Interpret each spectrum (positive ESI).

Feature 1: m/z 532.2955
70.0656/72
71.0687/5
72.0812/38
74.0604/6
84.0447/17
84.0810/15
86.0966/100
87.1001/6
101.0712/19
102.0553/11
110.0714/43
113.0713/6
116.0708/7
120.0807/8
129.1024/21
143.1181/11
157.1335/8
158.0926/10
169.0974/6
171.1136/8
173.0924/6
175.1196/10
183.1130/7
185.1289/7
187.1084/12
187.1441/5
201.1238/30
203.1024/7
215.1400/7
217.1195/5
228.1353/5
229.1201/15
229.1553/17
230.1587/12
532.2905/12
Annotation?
Composition C23H42N5O9+; not identified further. Retention time: 2.2 min.
Peak assignments: 70.0656 C4H8N+; 72.0812 C4H10N+; 74.0604 C3H8NO+; 84.0447 C4H6NO+; 84.0810 C5H10N+; 86.0966 C5H12N+; 101.0712 C4H9N2O+; 102.0553 C4H8NO2+; 110.0714 C5H8N3+; 113.0713 C5H9N2O+; 116.0708 C5H10NO2+; 120.0807 C8H10N+; 143.1181 C7H15N2O+; 157.1335 C8H17N2O+; 158.0926 C6H12N3O2+; 169.0974 C8H13N2O2+; 171.1136 C8H15N2O2+; 173.0924 C7H13N2O3+; 175.1196 C6H15N4O2+; 183.1130 C9H15N2O2+; 185.1289 C9H17N2O2+; 187.1084 C8H15N2O3+; 187.1441 C9H19N2O2+; 201.1238 C9H17N2O3+; 203.1024 C8H15N2O4+; 215.1400 C10H19N2O3+; 217.1195 C9H17N2O4+; 228.1353 C10H18N3O3+; 229.1201 C13H15N3O+•; 229.1553 C11H21N2O3+

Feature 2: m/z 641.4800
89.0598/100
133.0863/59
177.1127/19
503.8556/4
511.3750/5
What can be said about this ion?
C33H69O11+; most likely C33H68O11 as [M+H]+. No structure assigned. Class: Organooxygen compounds. Retention time: 7.2 min.
Peak assignments: 89.0598 C4H9O2+; 133.0863 C6H13O3+; 177.1127 C8H17O4+
Structure candidates for C33H68O11 [M+H]+, most likely first: C13-Alcohol-10-ethoxylate, CCCCCCCCCCCCCOCCOCCOCCOCCOCCOCCOCCOCCOCCOCCO 30%; CCCCCCCCCCCC(C)OCCOCCOCCOCCOCCOCCOCCOCCOCCOCCO 6%; other 64%

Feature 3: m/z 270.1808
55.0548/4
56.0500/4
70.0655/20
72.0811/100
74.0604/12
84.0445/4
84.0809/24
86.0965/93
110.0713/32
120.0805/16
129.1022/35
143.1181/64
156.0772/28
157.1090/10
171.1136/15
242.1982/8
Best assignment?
Composition C13H24N3O3+; not identified further. This ion alone may not settle the call. Retention time: 0.9 min.
Peak assignments: 55.0548 C4H7+; 56.0500 C3H6N+; 70.0655 C4H8N+; 72.0811 C4H10N+; 74.0604 C3H8NO+; 84.0445 C4H6NO+; 84.0809 C5H10N+; 86.0965 C5H12N+; 110.0713 C5H8N3+; 120.0805 C8H10N+; 143.1181 C7H15N2O+; 156.0772 C6H10N3O2+; 171.1136 C8H15N2O2+ (C5H9NO lost)

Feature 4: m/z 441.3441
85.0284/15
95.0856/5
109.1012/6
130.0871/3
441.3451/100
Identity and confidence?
Composition C26H46N2NaO2+; not identified further. This ion alone may not settle the call. Retention time: 5.4 min.
Peak assignments: 85.0284 C4H5O2+; 95.0856 C7H11+; 109.1012 C8H13+; 130.0871 C6H12NO2+; 441.3451 C26H46N2NaO2+ precursor

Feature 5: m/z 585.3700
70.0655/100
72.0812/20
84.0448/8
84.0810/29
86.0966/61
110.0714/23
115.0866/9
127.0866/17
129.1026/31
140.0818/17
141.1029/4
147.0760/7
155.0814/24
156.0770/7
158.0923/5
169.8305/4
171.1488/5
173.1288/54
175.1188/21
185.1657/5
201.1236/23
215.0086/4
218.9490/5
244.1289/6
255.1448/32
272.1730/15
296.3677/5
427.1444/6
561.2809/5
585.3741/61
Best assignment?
C26H49N8O7+; most likely C26H48N8O7 as [M+H]+. No structure assigned. Retention time: 0.6 min.
Peak assignments: 70.0655 C4H8N+; 72.0812 C4H10N+; 84.0448 C4H6NO+; 84.0810 C5H10N+; 86.0966 C5H12N+; 110.0714 C5H8N3+; 115.0866 C5H11N2O+; 127.0866 C6H11N2O+; 140.0818 C6H10N3O+; 141.1029 C7H13N2O+; 147.0760 C5H11N2O3+; 155.0814 C7H11N2O2+; 156.0770 C6H10N3O2+; 158.0923 C6H12N3O2+; 171.1488 C9H19N2O+; 173.1288 C8H17N2O2+; 175.1188 C6H15N4O2+; 185.1657 C10H21N2O+; 201.1236 C9H17N2O3+; 244.1289 C10H18N3O4+; 585.3741 C26H49N8O7+ precursor

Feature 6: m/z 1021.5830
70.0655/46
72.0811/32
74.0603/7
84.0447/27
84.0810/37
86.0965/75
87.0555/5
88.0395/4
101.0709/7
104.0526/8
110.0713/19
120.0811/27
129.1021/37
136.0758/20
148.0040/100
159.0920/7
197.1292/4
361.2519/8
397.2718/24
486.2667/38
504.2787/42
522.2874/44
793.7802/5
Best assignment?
Composition C52H90N2NaO12S2+; not identified further. Class: Steroids and steroid derivatives. Retention time: 4.7 min.
Peak assignments: 70.0655 C4H8N+; 72.0811 C4H10N+; 74.0603 C3H8NO+; 84.0447 C4H6NO+; 84.0810 C5H10N+; 86.0965 C5H12N+; 87.0555 C3H7N2O+; 88.0395 C3H6NO2+; 101.0709 C4H9N2O+; 104.0526 C4H10NS+; 120.0811 C8H10N+; 136.0758 C8H10NO+; 159.0920 C10H11N2+; 197.1292 C10H17N2O2+
Structure candidates for C26H45NO6S [2M+Na]+, most likely first: Taurodeoxycholic acid, CC(CCC(=O)NCCS(=O)(=O)O)C1CCC2C3CCC4CC(O)CCC4(C)C3CC(O)C12C 30%; Taurochenodeoxycholic acid, CC(CCC(=O)NCCS(=O)(=O)O)C1CCC2C3C(O)CC4CC(O)CCC4(C)C3CCC12C 5%; CC(CCC(=O)NCCS(=O)(=O)O)C1CCC2C1C(C)CC1C2C(O)CC2CC(O)CCC21C 4%; other 61%

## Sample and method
Species: Mus musculus
Instrument: Q Exactive
Run details: extract: methanol-water (1:1); material: jejunum; method: reverse phase C18, positive ESI, Q Exactive
Title: ABX 3D Mouse Plates 1-16
Accession: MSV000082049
